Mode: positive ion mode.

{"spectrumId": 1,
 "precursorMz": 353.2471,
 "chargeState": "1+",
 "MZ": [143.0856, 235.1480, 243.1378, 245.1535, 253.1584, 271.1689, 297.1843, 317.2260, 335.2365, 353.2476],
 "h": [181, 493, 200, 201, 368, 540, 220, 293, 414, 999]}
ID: Assigned ions: 335.2365 C24H31O+, 317.2260 C24H29+, 297.1843 C20H25O2+, 271.1689 C18H23O2+, 253.1584 C18H21O+, 235.1480 C18H19+. Composition C24H33O2+; not identified further. Estimated probability 0.99. RT = 4.6 min

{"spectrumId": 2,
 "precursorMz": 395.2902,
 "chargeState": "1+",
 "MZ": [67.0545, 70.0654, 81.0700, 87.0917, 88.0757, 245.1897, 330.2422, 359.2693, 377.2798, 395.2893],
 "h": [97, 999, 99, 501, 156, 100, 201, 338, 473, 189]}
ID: Fragment formulas: 377.2798 C22H37N2O3+, 87.0917 C4H11N2+, 70.0654 C4H8N+. Likely formula C22H38N2O4 ([M+H]+, ion C22H39N2O4+). Estimated probability 0.84. RT = 4.7 min

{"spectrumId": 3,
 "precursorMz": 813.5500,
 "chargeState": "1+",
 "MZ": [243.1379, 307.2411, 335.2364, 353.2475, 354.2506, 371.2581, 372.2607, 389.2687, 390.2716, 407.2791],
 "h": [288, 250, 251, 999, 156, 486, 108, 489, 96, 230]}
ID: Assigned ions: 389.2687 C24H37O4+, 371.2581 C24H35O3+, 353.2475 C24H33O2+, 335.2364 C24H31O+, 307.2411 C23H31+, 243.1379 C16H19O2+. Composition C48H77O10+; not identified further. Estimated probability 1.00. RT = 4.7 min

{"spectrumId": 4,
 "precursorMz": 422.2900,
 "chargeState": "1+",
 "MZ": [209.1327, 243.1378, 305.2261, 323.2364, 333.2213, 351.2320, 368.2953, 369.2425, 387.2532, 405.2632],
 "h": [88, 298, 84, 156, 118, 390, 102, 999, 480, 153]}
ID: Peaks explained: 387.2532 C24H35O4+, 369.2425 C24H33O3+, 351.2320 C24H31O2+. Composition C24H40NO5+; not identified further. Estimated probability 1.00. RT = 4.7 min

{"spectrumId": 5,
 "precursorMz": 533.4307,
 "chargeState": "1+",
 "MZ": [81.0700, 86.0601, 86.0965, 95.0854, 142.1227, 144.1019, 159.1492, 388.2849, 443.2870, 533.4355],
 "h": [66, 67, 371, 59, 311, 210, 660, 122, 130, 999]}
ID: Not annotated. RT = 4.7 min

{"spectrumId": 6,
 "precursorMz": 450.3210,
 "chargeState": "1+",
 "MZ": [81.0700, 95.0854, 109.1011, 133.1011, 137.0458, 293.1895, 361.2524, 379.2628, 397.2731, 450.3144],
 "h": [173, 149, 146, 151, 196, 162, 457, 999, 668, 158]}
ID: Composition C26H44NO5+; not identified further. Estimated probability 0.98. RT = 4.7 min

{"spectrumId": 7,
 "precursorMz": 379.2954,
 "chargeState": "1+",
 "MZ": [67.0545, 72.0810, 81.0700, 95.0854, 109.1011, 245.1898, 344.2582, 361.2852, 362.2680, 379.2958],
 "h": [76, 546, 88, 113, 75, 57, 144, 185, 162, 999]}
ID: Main product ions: 362.2680 C22H36NO3+, 361.2852 C22H37N2O2+, 344.2582 C22H34NO2+, 95.0854 C7H11+, 81.0700 C6H9+, 72.0810 C4H10N+. Composition C22H39N2O3+; not identified further. Estimated probability 0.98. RT = 4.7 min

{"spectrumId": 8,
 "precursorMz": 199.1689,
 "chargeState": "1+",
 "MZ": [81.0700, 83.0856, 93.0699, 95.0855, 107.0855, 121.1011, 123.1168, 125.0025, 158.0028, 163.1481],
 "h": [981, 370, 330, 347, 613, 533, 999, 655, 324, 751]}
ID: Fragment formulas: 163.1481 C12H19+, 123.1168 C9H15+, 81.0700 C6H9+. Level 4: C12H23O2+. RT = 4.7 min

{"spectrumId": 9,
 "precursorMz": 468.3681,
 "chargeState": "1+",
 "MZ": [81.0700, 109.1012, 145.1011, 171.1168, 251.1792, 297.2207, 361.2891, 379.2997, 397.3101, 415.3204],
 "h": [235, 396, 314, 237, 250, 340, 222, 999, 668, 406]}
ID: Fragments: 415.3204 C27H43O3+, 397.3101 C27H41O2+, 379.2997 C27H39O+, 109.1012 C8H13+. Likely formula C27H46O5 ([M+NH4]+, ion C27H50NO5+). Estimated probability 0.95. RT = 4.8 min

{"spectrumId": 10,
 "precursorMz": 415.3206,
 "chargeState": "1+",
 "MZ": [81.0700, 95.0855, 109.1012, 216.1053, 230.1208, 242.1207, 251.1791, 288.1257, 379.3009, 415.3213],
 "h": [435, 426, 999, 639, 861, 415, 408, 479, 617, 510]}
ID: Assigned ions: 379.3009 C27H39O+, 109.1012 C8H13+, 81.0700 C6H9+. Composition C27H43O3+; not identified further. Estimated probability 1.00. RT = 4.8 min

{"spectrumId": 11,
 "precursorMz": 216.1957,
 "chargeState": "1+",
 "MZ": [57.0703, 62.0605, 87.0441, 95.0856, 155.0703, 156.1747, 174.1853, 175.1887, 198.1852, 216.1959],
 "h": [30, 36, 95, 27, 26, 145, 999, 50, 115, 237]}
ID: Assigned ions: 174.1853 C10H24NO+, 156.1747 C10H22N+. Composition C12H26NO2+; not identified further. Estimated probability 1.00. RT = 4.8 min

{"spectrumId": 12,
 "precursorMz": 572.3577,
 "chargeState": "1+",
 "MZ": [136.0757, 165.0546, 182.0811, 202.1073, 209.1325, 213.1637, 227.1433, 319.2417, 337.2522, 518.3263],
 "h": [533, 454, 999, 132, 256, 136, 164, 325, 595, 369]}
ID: Fragment formulas: 518.3263 C33H44NO4+, 337.2522 C24H33O+, 319.2417 C24H31+, 182.0811 C9H12NO3+, 165.0546 C9H9O3+, 136.0757 C8H10NO+. Putatively Tyr-CA (C33H49NO7, [M+H]+): CC(CCC(=O)NC(Cc1ccc(O)cc1)C(=O)O)C1CCC2C3C(O)CC4CC(O)CCC4(C)C3CC(O)C12C Stereochemistry is not determined. RT = 4.8 min

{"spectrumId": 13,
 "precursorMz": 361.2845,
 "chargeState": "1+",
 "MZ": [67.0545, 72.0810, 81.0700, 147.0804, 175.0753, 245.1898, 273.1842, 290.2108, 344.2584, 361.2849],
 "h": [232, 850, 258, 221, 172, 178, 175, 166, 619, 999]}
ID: Fragment formulas: 344.2584 C22H34NO2+, 81.0700 C6H9+, 72.0810 C4H10N+. Composition C22H37N2O2+; not identified further. Estimated probability 0.99. RT = 4.8 min

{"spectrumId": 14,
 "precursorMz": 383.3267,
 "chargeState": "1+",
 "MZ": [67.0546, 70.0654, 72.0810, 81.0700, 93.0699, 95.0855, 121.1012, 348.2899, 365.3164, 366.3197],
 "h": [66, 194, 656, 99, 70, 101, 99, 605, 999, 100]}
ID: Peaks explained: 365.3164 C22H41N2O2+, 348.2899 C22H38NO2+, 121.1012 C9H13+, 95.0855 C7H11+, 72.0810 C4H10N+, 70.0654 C4H8N+. Likely formula C22H42N2O3 ([M+H]+, ion C22H43N2O3+). Estimated probability 0.98. RT = 4.8 min

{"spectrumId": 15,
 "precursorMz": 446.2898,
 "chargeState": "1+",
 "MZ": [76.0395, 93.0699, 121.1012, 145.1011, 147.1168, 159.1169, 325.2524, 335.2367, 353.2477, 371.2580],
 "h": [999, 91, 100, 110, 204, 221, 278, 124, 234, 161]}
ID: Fragments: 325.2524 C23H33O+, 76.0395 C2H6NO2+. Composition C26H40NO5+; not identified further. Estimated probability 1.00. RT = 4.9 min

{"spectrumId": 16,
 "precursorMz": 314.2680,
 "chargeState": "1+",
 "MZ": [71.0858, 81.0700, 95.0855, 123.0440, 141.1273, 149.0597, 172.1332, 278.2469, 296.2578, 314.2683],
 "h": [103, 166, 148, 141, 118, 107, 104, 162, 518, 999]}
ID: Fragment formulas: 296.2578 C18H34NO2+, 81.0700 C6H9+. Composition C18H36NO3+; not identified further. Estimated probability 0.99. RT = 4.9 min

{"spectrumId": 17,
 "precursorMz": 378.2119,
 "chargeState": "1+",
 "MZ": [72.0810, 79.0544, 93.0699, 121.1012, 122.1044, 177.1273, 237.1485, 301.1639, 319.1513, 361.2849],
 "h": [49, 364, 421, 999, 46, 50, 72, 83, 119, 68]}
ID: Fragment formulas: 121.1012 C9H13+, 93.0699 C7H9+. Likely formula C17H28O8 ([M+NH4]+, ion C17H32NO8+). Likely class: Carboxylic acids and derivatives. Estimated probability 0.99. RT = 4.9 min.
Possible structures for C17H28O8 [M+NH4]+ (probability): 4,6,8-triacetyloxynonan-2-yl acetate, CC(=O)OC(C)CC(CC(CC(C)OC(C)=O)OC(C)=O)OC(C)=O 0.21; [5-acetyloxy-3,3-bis(2-acetyloxyethyl)pentyl] acetate, CC(=O)OCCC(CCOC(C)=O)(CCOC(C)=O)CCOC(C)=O 0.14; [(2R,3R,4R,5S)-3,4,5-triacetyloxynonan-2-yl] acetate, CCCCC(OC(C)=O)C(OC(C)=O)C(OC(C)=O)C(C)OC(C)=O 0.06; something else 0.59

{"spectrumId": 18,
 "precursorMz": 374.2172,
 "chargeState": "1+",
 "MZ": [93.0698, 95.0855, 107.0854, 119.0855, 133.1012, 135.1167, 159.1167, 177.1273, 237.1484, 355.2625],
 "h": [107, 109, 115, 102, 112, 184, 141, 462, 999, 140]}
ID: Assigned ions: 237.1484 C14H21O3+, 177.1273 C12H17O+, 135.1167 C10H15+. Likely formula C18H28O7 ([M+NH4]+, ion C18H32NO7+). Estimated probability 0.92. RT = 4.9 min

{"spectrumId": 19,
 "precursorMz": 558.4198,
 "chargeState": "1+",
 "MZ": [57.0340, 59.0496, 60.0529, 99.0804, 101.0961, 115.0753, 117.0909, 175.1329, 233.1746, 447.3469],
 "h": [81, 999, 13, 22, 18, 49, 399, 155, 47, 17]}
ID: Peaks explained: 175.1329 C9H19O3+, 117.0909 C6H13O2+, 59.0496 C3H7O+, 57.0340 C3H5O+. C27H56O10, seen as [M+NH4]+; assigned to PPG (9), CC(O)COC(C)COC(C)COC(C)COC(C)COC(C)COC(C)COC(C)COC(C)CO. Likely class: Organooxygen compounds. Estimated probability 0.97. RT = 4.9 min.
Possible structures for C27H56O10 [M+NH4]+ (probability): PPG (9), CC(O)COC(C)COC(C)COC(C)COC(C)COC(C)COC(C)COC(C)COC(C)CO 0.97; something else 0.03

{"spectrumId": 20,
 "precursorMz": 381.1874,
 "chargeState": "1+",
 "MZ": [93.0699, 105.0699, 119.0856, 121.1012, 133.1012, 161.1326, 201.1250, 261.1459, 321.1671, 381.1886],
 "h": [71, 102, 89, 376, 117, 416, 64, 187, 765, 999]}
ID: Assigned ions: 321.1671 C16H26NaO5+, 261.1459 C14H22NaO3+, 161.1326 C12H17+, 133.1012 C10H13+, 121.1012 C9H13+, 105.0699 C8H9+. Likely formula C18H30O7 ([M+Na]+, ion C18H30NaO7+). Estimated probability 0.99. RT = 4.9 min

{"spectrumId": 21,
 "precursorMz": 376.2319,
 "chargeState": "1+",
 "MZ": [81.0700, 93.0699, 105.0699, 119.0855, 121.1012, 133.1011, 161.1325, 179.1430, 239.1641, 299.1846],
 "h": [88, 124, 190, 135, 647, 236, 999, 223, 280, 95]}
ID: Fragments: 239.1641 C14H23O3+, 161.1325 C12H17+, 121.1012 C9H13+. Likely formula C18H30O7 ([M+NH4]+, ion C18H34NO7+). Estimated probability 1.00. RT = 4.9 min

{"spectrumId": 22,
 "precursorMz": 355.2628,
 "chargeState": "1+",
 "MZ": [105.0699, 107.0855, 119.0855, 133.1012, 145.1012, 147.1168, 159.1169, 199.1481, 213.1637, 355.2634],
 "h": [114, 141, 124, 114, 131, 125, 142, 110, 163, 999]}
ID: Main product ions: 213.1637 C16H21+, 159.1169 C12H15+. Composition C24H35O2+; not identified further. Estimated probability 1.00. RT = 4.9 min

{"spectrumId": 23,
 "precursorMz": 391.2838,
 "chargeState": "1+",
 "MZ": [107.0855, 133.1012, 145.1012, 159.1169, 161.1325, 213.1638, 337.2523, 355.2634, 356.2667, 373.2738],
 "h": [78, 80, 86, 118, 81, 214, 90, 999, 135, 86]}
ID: Fragment formulas: 355.2634 C24H35O2+, 337.2523 C24H33O+, 213.1638 C16H21+, 159.1169 C12H15+. cholic acid, C24H40O5, [M+H-H2O]+, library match (level 2). SMILES CC(CCC(=O)O)C1CCC2C3C(O)CC4CC(O)CCC4(C)C3CC(O)C12C Ambiguous: CC(CCC(=O)O)C1CCC2(O)C3C(O)CC4CC(O)CCC4(C)C3CCC12C fits too. RT = 4.9 min

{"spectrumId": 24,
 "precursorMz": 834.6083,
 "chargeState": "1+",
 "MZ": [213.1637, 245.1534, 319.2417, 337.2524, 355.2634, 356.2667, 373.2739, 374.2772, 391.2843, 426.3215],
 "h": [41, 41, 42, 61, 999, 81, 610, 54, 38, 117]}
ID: Main product ions: 426.3215 C24H44NO5+, 373.2739 C24H37O3+, 355.2634 C24H35O2+, 337.2524 C24H33O+, 319.2417 C24H31+, 245.1534 C16H21O2+. Composition C48H84NO10+; not identified further. Estimated probability 0.95. RT = 5.0 min

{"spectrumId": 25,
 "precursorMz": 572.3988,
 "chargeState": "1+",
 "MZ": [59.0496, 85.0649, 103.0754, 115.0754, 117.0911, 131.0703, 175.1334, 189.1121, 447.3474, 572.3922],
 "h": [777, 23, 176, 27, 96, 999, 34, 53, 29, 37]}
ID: Assigned ions: 189.1121 C9H17O4+, 131.0703 C6H11O3+, 117.0911 C6H13O2+, 103.0754 C5H11O2+, 59.0496 C3H7O+. Likely formula C27H54O11 ([M+NH4]+, ion C27H58NO11+). Estimated probability 0.98. RT = 5.0 min.
Possible structures for C27H54O11 [M+NH4]+ (probability): CC(O)COC(C)COC(C)COC(C)COC(C)COC(C)COC(C)COC(C)COC(C)C(=O)O (in silico) 0.10; CC(O)COC(C)COC(C)COC(C)C(=O)OC(C)COC(C)COC(C)COC(C)COC(C)CO 0.08; CC(O)COC(C)COC(C)COC(C)COC(C)COC(C)COC(C)COC(C)COCCC(=O)O 0.07; something else 0.75

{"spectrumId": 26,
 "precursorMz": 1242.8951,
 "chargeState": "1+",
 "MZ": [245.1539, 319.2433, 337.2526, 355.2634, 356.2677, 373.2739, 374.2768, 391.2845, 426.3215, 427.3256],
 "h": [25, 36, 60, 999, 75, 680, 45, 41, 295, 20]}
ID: No annotation. RT = 5.0 min

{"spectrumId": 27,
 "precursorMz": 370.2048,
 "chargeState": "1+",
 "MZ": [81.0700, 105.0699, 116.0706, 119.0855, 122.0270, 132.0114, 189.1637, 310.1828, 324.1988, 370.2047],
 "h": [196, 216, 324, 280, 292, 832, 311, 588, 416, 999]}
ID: Assigned ions: 324.1988 C18H30NO2S+, 310.1828 C17H28NO2S+, 189.1637 C14H21+, 132.0114 C4H6NO2S+, 122.0270 C3H8NO2S+, 116.0706 C5H10NO2+. Composition C19H32NO4S+; not identified further. Estimated probability 0.96. RT = 5.0 min

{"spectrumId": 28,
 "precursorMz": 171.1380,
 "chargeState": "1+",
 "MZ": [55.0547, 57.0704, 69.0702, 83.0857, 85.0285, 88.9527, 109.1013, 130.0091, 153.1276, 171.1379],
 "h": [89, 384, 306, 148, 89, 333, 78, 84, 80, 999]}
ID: Composition C10H19O2+; not identified further. Estimated probability 0.93. RT = 5.0 min

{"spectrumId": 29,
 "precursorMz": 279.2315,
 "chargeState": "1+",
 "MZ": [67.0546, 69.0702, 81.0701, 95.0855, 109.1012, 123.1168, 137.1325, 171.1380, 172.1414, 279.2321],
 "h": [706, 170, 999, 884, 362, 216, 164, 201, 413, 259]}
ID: Composition C18H31O2+; not identified further. Estimated probability 1.00. RT = 5.0 min

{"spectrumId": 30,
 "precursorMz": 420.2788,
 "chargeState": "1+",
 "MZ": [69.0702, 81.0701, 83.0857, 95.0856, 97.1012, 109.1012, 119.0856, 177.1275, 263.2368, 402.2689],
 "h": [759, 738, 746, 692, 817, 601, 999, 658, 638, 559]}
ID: Main product ions: 119.0856 C9H11+, 97.1012 C7H13+. Likely formula C21H41NO5S ([M+H]+, ion C21H42NO5S+). Estimated probability 0.96. RT = 5.0 min

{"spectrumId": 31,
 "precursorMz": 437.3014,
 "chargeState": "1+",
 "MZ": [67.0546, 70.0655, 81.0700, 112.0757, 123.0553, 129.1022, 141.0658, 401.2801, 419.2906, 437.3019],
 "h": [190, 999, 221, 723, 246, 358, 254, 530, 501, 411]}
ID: Assigned ions: 419.2906 C24H39N2O4+, 401.2801 C24H37N2O3+, 112.0757 C6H10NO+, 70.0655 C4H8N+. Best ion formula, uncertain: C24H41N2O5+. Estimated probability 0.64. RT = 5.0 min

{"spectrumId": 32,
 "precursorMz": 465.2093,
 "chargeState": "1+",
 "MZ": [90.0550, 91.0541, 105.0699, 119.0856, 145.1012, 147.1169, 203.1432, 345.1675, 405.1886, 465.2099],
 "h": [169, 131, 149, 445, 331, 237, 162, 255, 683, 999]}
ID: Fragments: 405.1886 C20H30NaO7+, 145.1012 C11H13+, 119.0856 C9H11+. Likely formula C22H34O9 ([M+Na]+, ion C22H34NaO9+). Estimated probability 0.97. RT = 5.1 min

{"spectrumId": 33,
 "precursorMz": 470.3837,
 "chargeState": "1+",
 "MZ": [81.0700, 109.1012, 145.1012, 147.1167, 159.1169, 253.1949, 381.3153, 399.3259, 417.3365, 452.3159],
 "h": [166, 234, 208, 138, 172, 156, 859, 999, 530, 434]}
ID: Main product ions: 417.3365 C27H45O3+, 399.3259 C27H43O2+, 381.3153 C27H41O+, 159.1169 C12H15+, 145.1012 C11H13+, 109.1012 C8H13+. Likely formula C27H48O5 ([M+NH4]+, ion C27H52NO5+). Likely class: Steroids and steroid derivatives. Estimated probability 0.99. RT = 5.1 min.
Possible structures for C27H48O5 [M+NH4]+ (probability): 5beta-Bufol, CC(CCCC(C)(O)CO)C1CCC2C3C(O)CC4CC(O)CCC4(C)C3CC(O)C12C 0.14; 5b-Cholestane-3a,7a,12a,24,25-pentol, CC(CCC(O)C(C)(C)O)C1CCC2C3C(O)CC4CC(O)CCC4(C)C3CC(O)C12C 0.08; 5b-Cholestane-3a,7a,12a,23R,25-pentol, CC(CC(O)CC(C)(C)O)C1CCC2C3C(O)CC4CC(O)CCC4(C)C3CC(O)C12C 0.05; 5beta-cholestane-3alpha,7alpha,12alpha,24,26-pentol, CC(CO)C(O)CCC(C)C1CCC2C3C(O)CC4CC(O)CCC4(C)C3CC(O)C12C 0.04; something else 0.69

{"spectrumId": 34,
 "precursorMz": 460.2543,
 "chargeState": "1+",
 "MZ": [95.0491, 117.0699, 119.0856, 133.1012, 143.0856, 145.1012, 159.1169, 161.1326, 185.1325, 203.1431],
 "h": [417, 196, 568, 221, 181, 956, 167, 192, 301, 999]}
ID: Fragment formulas: 203.1431 C14H19O+, 185.1325 C14H17+, 145.1012 C11H13+, 133.1012 C10H13+, 119.0856 C9H11+, 95.0491 C6H7O+. Likely formula C22H34O9 ([M+NH4]+, ion C22H38NO9+). Estimated probability 0.96. RT = 5.1 min

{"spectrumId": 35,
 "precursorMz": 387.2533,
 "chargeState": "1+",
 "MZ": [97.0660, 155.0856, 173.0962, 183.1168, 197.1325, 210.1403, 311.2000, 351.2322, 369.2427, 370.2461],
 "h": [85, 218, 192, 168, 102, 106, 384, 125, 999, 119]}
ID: Assigned ions: 369.2427 C24H33O3+, 311.2000 C21H27O2+, 155.0856 C12H11+. Composition C24H35O4+; not identified further. Estimated probability 1.00. RT = 5.1 min.
Possible structures (probability): 12alpha-hydroxy-3-oxochola-4,6-dien-24-oate, CC(CCC(=O)O)C1CCC2C3C=CC4=CC(=O)CCC4(C)C3CC(O)C12C as [M+H]+ 0.30; 7alpha,12alpha-dihydroxy-3-oxochol-4-en-24-oate, CC(CCC(=O)O)C1CCC2C3C(O)CC4=CC(=O)CCC4(C)C3CC(O)C12C as [M+H-H2O]+ 0.05; something else 0.65

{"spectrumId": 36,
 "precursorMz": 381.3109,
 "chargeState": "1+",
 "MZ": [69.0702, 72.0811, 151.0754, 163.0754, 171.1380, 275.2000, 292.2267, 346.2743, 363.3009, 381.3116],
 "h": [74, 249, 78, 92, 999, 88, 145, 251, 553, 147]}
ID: Peaks explained: 363.3009 C22H39N2O2+, 346.2743 C22H36NO2+, 171.1380 C10H19O2+, 72.0811 C4H10N+. Composition C22H41N2O3+; not identified further. Estimated probability 0.99. RT = 5.1 min

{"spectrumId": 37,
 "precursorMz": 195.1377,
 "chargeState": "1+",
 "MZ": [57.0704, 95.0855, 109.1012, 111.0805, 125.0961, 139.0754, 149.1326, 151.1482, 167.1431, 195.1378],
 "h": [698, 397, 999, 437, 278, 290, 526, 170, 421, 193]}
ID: Assigned ions: 109.1012 C8H13+, 57.0704 C4H9+. Composition C12H19O2+; not identified further. Estimated probability 1.00. RT = 5.1 min

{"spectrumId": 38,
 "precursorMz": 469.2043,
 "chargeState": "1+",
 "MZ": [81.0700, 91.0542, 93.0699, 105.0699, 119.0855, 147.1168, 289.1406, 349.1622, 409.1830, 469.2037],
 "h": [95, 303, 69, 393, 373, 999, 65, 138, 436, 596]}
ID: Fragment formulas: 409.1830 C19H30NaO8+, 147.1168 C11H15+. Likely formula C21H34O10 ([M+Na]+, ion C21H34NaO10+). Estimated probability 0.93. RT = 5.1 min

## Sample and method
Organism: Homo sapiens
Instrument: Q Exactive
Study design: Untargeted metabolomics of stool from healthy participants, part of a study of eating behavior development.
Extract: ethanol-water (9:1)
Clinical group: healthy
Material: stool
Method: C18 RP-UHPLC, Q Exactive, positive mode
Project: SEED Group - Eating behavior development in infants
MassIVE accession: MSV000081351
